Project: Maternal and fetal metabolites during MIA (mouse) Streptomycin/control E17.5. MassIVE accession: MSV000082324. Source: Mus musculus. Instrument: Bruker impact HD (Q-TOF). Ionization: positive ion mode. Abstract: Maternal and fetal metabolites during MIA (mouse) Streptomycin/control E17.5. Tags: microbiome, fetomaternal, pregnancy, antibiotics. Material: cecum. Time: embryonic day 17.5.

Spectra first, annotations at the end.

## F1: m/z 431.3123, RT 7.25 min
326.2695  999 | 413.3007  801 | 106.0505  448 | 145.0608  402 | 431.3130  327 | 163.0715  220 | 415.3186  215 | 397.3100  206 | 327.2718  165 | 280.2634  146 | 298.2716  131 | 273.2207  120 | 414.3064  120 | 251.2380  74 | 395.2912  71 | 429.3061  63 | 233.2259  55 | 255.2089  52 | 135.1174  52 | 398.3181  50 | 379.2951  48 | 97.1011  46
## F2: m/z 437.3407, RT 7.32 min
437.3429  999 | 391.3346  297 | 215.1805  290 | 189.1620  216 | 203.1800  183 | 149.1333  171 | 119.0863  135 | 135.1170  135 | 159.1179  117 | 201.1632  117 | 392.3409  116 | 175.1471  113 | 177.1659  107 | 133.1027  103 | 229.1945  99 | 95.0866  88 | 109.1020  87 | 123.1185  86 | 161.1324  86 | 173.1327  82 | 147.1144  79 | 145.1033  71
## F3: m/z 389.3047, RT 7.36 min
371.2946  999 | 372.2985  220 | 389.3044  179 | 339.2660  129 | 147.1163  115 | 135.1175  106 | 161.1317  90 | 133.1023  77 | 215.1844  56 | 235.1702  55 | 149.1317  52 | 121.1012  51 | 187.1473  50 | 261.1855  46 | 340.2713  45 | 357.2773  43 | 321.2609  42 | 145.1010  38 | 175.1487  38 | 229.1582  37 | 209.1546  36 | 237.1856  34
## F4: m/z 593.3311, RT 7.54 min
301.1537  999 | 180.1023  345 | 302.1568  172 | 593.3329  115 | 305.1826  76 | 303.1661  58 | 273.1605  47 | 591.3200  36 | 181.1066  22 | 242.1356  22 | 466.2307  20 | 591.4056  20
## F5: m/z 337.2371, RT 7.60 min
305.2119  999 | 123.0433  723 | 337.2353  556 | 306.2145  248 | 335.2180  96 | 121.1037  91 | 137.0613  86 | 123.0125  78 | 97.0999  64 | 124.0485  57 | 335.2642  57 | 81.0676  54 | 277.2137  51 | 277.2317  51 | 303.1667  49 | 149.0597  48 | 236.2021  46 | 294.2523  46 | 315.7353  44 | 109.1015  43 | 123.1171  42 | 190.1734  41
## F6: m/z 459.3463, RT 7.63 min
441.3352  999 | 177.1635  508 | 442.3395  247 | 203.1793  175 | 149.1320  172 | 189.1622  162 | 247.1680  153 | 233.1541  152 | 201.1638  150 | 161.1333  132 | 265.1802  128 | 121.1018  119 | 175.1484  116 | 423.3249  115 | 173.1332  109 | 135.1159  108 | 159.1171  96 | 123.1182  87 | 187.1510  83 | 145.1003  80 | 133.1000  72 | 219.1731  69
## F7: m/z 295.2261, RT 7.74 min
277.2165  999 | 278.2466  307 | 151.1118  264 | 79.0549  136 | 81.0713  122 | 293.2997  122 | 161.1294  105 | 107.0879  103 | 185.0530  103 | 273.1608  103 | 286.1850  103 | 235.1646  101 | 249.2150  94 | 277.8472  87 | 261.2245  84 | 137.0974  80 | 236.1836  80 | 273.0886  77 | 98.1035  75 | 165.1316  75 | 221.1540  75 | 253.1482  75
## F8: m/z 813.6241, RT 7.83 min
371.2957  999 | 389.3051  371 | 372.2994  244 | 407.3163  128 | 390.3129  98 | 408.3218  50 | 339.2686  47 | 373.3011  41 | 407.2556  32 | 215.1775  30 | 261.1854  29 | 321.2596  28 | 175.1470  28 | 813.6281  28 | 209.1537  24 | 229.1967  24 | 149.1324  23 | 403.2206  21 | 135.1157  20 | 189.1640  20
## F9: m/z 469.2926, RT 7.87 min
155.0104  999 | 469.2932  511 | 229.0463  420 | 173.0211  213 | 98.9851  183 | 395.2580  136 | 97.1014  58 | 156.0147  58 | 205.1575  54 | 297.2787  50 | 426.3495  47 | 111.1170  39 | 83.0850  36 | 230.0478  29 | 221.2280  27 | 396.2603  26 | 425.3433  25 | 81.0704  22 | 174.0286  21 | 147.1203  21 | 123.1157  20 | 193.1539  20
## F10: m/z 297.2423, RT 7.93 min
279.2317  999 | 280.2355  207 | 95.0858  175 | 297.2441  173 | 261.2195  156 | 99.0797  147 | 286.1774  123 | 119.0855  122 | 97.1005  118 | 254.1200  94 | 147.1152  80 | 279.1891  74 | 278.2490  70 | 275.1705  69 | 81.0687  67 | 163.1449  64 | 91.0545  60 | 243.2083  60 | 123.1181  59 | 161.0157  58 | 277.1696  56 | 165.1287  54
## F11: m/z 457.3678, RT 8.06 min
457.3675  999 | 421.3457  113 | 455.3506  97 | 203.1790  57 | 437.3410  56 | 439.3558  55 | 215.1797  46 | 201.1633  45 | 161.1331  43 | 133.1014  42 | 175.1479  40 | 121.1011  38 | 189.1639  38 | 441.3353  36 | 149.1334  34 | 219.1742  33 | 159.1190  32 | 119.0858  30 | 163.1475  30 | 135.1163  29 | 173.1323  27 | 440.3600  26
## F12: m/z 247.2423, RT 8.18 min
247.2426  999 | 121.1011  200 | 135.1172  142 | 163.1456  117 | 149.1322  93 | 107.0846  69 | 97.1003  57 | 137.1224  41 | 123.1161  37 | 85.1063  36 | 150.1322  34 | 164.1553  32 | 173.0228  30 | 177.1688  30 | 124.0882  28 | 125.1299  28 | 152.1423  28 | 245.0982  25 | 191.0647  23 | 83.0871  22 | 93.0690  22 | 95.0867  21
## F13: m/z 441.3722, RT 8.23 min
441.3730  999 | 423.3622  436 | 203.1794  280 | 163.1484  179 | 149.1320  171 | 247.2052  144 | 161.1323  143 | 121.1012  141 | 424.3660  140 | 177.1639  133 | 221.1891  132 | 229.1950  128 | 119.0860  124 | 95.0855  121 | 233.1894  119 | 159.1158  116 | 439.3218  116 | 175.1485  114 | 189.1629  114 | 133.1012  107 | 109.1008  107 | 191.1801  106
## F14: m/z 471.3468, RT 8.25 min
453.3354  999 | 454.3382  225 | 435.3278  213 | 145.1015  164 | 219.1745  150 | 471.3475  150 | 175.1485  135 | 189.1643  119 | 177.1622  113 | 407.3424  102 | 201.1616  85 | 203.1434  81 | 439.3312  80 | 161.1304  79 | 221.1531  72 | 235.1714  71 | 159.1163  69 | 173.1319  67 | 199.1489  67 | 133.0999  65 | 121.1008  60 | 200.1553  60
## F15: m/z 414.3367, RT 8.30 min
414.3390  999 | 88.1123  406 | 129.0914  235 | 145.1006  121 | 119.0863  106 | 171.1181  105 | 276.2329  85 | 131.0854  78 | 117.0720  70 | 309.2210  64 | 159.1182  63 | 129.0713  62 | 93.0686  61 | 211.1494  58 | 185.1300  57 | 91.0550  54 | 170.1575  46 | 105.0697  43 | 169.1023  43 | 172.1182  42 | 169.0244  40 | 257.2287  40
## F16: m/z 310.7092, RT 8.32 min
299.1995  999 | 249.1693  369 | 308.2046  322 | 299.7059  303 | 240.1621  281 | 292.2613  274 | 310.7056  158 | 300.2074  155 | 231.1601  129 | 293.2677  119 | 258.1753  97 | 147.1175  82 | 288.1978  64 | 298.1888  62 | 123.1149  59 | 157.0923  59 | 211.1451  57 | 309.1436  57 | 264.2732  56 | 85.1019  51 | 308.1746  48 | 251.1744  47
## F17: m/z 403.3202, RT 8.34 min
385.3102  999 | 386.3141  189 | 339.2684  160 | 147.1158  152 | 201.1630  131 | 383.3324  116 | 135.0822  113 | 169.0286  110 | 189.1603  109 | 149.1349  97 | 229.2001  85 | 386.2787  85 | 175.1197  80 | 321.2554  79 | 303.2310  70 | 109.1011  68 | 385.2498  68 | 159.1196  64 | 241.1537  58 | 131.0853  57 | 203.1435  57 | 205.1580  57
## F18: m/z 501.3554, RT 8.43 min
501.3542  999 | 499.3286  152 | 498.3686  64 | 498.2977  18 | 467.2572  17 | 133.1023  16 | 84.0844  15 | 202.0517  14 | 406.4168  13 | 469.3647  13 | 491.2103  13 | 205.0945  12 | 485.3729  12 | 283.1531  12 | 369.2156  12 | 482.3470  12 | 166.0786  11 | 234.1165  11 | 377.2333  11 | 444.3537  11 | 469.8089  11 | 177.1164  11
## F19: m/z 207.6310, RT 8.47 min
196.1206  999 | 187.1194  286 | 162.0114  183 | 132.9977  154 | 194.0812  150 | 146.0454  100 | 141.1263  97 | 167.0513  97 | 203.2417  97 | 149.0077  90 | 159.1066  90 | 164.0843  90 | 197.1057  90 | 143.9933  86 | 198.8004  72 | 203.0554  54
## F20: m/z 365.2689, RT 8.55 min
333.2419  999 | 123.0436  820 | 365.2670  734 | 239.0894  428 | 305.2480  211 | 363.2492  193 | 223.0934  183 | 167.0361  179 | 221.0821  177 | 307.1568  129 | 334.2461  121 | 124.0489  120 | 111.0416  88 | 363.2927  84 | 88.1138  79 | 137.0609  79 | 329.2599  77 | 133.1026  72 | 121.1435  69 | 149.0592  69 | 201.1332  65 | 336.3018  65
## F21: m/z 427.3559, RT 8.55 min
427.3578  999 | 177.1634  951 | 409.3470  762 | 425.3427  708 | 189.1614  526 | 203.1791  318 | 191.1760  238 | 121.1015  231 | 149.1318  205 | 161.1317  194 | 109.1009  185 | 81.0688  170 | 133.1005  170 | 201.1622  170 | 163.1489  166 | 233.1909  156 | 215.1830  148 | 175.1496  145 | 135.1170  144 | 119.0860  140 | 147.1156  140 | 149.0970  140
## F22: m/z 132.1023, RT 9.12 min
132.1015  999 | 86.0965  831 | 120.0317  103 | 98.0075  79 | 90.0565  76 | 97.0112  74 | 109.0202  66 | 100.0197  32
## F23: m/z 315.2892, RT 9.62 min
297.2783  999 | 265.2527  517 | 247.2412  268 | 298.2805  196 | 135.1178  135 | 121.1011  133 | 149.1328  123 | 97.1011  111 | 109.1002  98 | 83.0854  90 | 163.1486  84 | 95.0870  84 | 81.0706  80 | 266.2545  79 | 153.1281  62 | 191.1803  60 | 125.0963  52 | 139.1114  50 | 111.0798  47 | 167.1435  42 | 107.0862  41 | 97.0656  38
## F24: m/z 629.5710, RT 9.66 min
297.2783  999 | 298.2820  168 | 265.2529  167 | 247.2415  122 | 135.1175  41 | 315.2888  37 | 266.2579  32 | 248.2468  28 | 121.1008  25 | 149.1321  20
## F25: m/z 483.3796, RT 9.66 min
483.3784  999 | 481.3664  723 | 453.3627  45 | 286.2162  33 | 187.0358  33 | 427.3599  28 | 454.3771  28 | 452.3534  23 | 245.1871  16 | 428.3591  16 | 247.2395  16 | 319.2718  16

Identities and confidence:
F1 (431.3123): Ion C22H43N2O6+, likely [M+H]+ of C22H42N2O6; structure open.
Peaks:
- 97.1011 C7H13+
- 106.0505 C3H8NO3+
- 135.1174 C10H15+
- 145.0608 C5H9N2O3+
- 163.0715 C5H11N2O4+
- 233.2259 C17H29+
- 251.2380 C17H31O+
- 273.2207 C19H29O+
- 280.2634 C18H34NO+
- 326.2695 C19H36NO3+
- 395.2912 C22H39N2O4+ (2 H2O lost)
- 413.3007 C22H41N2O5+ (H2O lost)
- 431.3130 C22H43N2O6+ (precursor)
Chance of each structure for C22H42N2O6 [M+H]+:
- 0.46 N-3-hydroxy-13-methyl-hexadecanoyl glycyl-serine, CC(C)CCCCCCCCCCCC(O)CC(=O)NCC(=O)NC(CO)C(=O)O
- 0.04 CCCCCCCCCCCCCCC(O)CC(=O)NCC(=O)NC(CO)C(=O)O (in silico)
- 0.50 something else
F2 (437.3407): Ion formula C30H45O2+; adduct and structure open. Likely class: Prenol lipids.
Peaks:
- 109.1020 C8H13+
- 119.0863 C9H11+
- 135.1170 C10H15+
- 149.1333 C11H17+
- 159.1179 C12H15+
- 161.1324 C12H17+
- 173.1327 C13H17+
- 201.1632 C15H21+
- 203.1800 C15H23+
- 215.1805 C16H23+
- 229.1945 C17H25+
- 391.3346 C29H43+ (CH2O2 lost)
- 437.3429 C30H45O2+ (precursor)
F3 (389.3047): Ion formula C25H41O3+; adduct and structure open. Likely class: Steroids and steroid derivatives.
Peaks:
- 121.1012 C9H13+
- 135.1175 C10H15+
- 147.1163 C11H15+
- 149.1317 C11H17+
- 161.1317 C12H17+
- 187.1473 C14H19+
- 235.1702 C15H23O2+
- 261.1855 C17H25O2+
- 371.2946 C25H39O2+ (H2O lost)
- 389.3044 C25H41O3+ (precursor)
Chance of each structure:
- 0.09 COC(=O)CCC(C)C1CCC2C3CC(O)C4CC(O)CCC4(C)C3CCC12C as [M+H-H2O]+
- 0.08 COC(=O)CCC(C)C1CCC2C3CC=C4CC(O)CCC4(C)C3CCC12C as [M+H]+
- 0.83 something else
F4 (593.3311): Ion C33H45N4O6+, likely [M+H]+ of C33H44N4O6; structure open. Likely class: Tetrapyrroles and derivatives.
Peaks:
- 180.1023 C10H14NO2+
- 273.1605 C16H21N2O2+
- 301.1537 C17H21N2O3+
- 303.1661 C12H23N4O5+
- 305.1826 C12H25N4O5+
- 593.3329 C33H45N4O6+ (precursor)
Chance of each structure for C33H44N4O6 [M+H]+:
- 0.45 Urobilinogen, CCC1=C(C)C(Cc2[nH]c(Cc3[nH]c(CC4NC(=O)C(C)=C4CC)c(C)c3CCC(=O)O)c(CCC(=O)O)c2C)NC1=O
- 0.55 something else
F5 (337.2371): Unknown.
F6 (459.3463): Ion formula C29H47O4+; adduct and structure open.
Peaks:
- 121.1018 C9H13+
- 135.1159 C10H15+
- 145.1003 C11H13+
- 149.1320 C11H17+
- 159.1171 C12H15+
- 161.1333 C12H17+
- 173.1332 C13H17+
- 175.1484 C13H19+
- 177.1635 C13H21+
- 201.1638 C15H21+
- 203.1793 C15H23+
- 233.1541 C15H21O2+
- 265.1802 C16H25O3+
- 423.3249 C29H43O2+ (2 H2O lost)
- 441.3352 C29H45O3+ (H2O lost)
F7 (295.2261): Ion formula C18H31O3+; adduct and structure open. (p = 0.98).
Peaks:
- 79.0549 C6H7+
- 151.1118 C10H15O+
- 221.1540 C14H21O2+ (C4H10O lost)
- 277.2165 C18H29O2+ (H2O lost)
F8 (813.6241): Ion formula C50H85O8+; adduct and structure open.
Peaks:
- 339.2686 C24H35O+
- 371.2957 C25H39O2+
- 389.3051 C25H41O3+
- 407.3163 C25H43O4+
- 813.6281 C50H85O8+ (precursor)
F9 (469.2926): [M+H]+ of LPG O-16:1, C22H45O8P.
Peaks:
- 97.1014 C7H13+
- 98.9851 H4O4P+
- 155.0104 C3H8O5P+
- 173.0211 C3H10O6P+
- 297.2787 C19H37O2+
- 469.2932 C22H46O8P+ (precursor)
F10 (297.2423): Ion formula C18H33O3+; adduct and structure open.
Peaks:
- 91.0545 C7H7+
- 95.0858 C7H11+
- 97.1005 C7H13+
- 99.0797 C6H11O+
- 119.0855 C9H11+
- 279.2317 C18H31O2+ (H2O lost)
- 297.2441 C18H33O3+ (precursor)
F11 (457.3678): Ion formula C30H49O3+; adduct and structure open. (p = 1.00).
Peaks:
- 119.0858 C9H11+
- 121.1011 C9H13+
- 133.1014 C10H13+
- 135.1163 C10H15+
- 149.1334 C11H17+
- 161.1331 C12H17+
- 163.1475 C12H19+
- 173.1323 C13H17+
- 175.1479 C13H19+
- 189.1639 C14H21+
- 201.1633 C15H21+
- 203.1790 C15H23+
- 215.1797 C16H23+
- 219.1742 C15H23O+
- 421.3457 C30H45O+ (2 H2O lost)
- 439.3558 C30H47O2+ (H2O lost)
- 441.3353 C29H45O3+ (CH4 lost)
- 457.3675 C30H49O3+ (precursor)
F12 (247.2423): Ion formula C18H31+; adduct and structure open. Another ion of the same compound would help confirm this.
Peaks:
- 93.0690 C7H9+
- 97.1003 C7H13+
- 107.0846 C8H11+
- 121.1011 C9H13+
- 123.1161 C9H15+
- 135.1172 C10H15+
- 149.1322 C11H17+ (C7H14 lost)
- 247.2426 C18H31+ (precursor)
F13 (441.3722): Ion formula C30H49O2+; adduct and structure open. Likely class: Prenol lipids.
Peaks:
- 95.0855 C7H11+
- 109.1008 C8H13+
- 119.0860 C9H11+
- 121.1012 C9H13+
- 133.1012 C10H13+
- 149.1320 C11H17+
- 161.1323 C12H17+
- 163.1484 C12H19+
- 175.1485 C13H19+
- 177.1639 C13H21+
- 189.1629 C14H21+
- 191.1801 C14H23+
- 203.1794 C15H23+
- 221.1891 C15H25O+
- 229.1950 C17H25+
- 233.1894 C16H25O+
- 247.2052 C17H27O+
- 423.3622 C30H47O+ (H2O lost)
- 441.3730 C30H49O2+ (precursor)
F14 (471.3468): Ion formula C30H47O4+; adduct and structure open.
Peaks:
- 121.1008 C9H13+
- 145.1015 C11H13+
- 159.1163 C12H15+
- 173.1319 C13H17+
- 175.1485 C13H19+
- 189.1643 C14H21+
- 199.1489 C15H19+
- 203.1434 C14H19O+
- 219.1745 C15H23O+
- 221.1531 C14H21O2+
- 453.3354 C30H45O3+ (H2O lost)
- 471.3475 C30H47O4+ (precursor)
F15 (414.3367): Ion formula C27H44NO2+; adduct and structure open. (p = 0.99).
Peaks:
- 88.1123 C5H14N+
- 91.0550 C7H7+
- 105.0697 C8H9+
- 119.0863 C9H11+
- 129.0914 C7H13O2+
- 131.0854 C10H11+
- 145.1006 C11H13+
- 276.2329 C18H30NO+
- 414.3390 C27H44NO2+ (precursor)
Chance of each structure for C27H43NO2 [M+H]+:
- 0.21 Rubijervine, CC1CCC2C(C)C3C(CC4C5CC=C6CC(O)CCC6(C)C5CC(O)C43C)N2C1
- 0.09 Solasodine, CC1CCC2(NC1)OC1CC3C4CC=C5CC(O)CCC5(C)C4CCC3(C)C1C2C
- 0.04 Leptinidine, CC1CC(O)C2C(C)C3C(CC4C5CC=C6CC(O)CCC6(C)C5CCC43C)N2C1
- 0.66 something else
F16 (310.7092): Unassigned.
F17 (403.3202): Ion formula C26H43O3+; adduct and structure open.
Peaks:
- 109.1011 C8H13+
- 131.0853 C10H11+
- 201.1630 C15H21+
- 203.1435 C14H19O+
- 205.1580 C14H21O+
- 303.2310 C20H31O2+
- 339.2684 C24H35O+ (C2H8O2 lost)
- 385.3102 C26H41O2+ (H2O lost)
F18 (501.3554): Unassigned.
F19 (207.6310): No annotation.
F20 (365.2689): Ion formula C22H37O4+; adduct and structure open. (p = 0.91).
Peaks:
- 123.0436 C7H7O2+
- 149.0592 C9H9O2+
- 305.2480 C20H33O2+ (C2H4O2 lost)
- 333.2419 C21H33O3+ (CH4O lost)
- 365.2670 C22H37O4+ (precursor)
F21 (427.3559): Ion formula C29H47O2+; adduct and structure open. (p = 1.00).
Peaks:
- 109.1009 C8H13+
- 119.0860 C9H11+
- 121.1015 C9H13+
- 133.1005 C10H13+
- 135.1170 C10H15+
- 149.0970 C10H13O+
- 149.1318 C11H17+
- 161.1317 C12H17+
- 163.1489 C12H19+
- 177.1634 C13H21+
- 203.1791 C15H23+
- 233.1909 C16H25O+
- 409.3470 C29H45O+ (H2O lost)
- 427.3578 C29H47O2+ (precursor)
F22 (132.1023): Ion C6H14NO2+, likely [M+H]+ of C6H13NO2; structure open. Likely class: Carboxylic acids and derivatives. (p = 0.96).
Peaks:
- 86.0965 C5H12N+ (CH2O2 lost)
- 132.1015 C6H14NO2+ (precursor)
Chance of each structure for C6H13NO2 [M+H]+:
- 0.25 Leucine, CC(C)CC(N)C(=O)O
- 0.07 Isoleucine, CCC(C)C(N)C(=O)O
- 0.68 something else
F23 (315.2892): Ion C19H39O3+, likely [M+H]+ of C19H38O3; structure open. Likely class: Fatty Acyls.
Peaks:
- 81.0706 C6H9+
- 83.0854 C6H11+
- 97.1011 C7H13+
- 107.0862 C8H11+
- 109.1002 C8H13+
- 111.0798 C7H11O+
- 121.1011 C9H13+
- 125.0963 C8H13O+
- 135.1178 C10H15+
- 139.1114 C9H15O+
- 149.1328 C11H17+
- 153.1281 C10H17O+
- 163.1486 C12H19+
- 167.1435 C11H19O+
- 247.2412 C18H31+ (CH8O3 lost)
- 265.2527 C18H33O+ (CH6O2 lost)
- 297.2783 C19H37O2+ (H2O lost)
F24 (629.5710): Ion formula C38H77O6+; adduct and structure open. Likely class: Fatty Acyls.
Peaks:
- 135.1175 C10H15+
- 247.2415 C18H31+
- 265.2529 C18H33O+
- 297.2783 C19H37O2+
F25 (483.3796): No annotation.
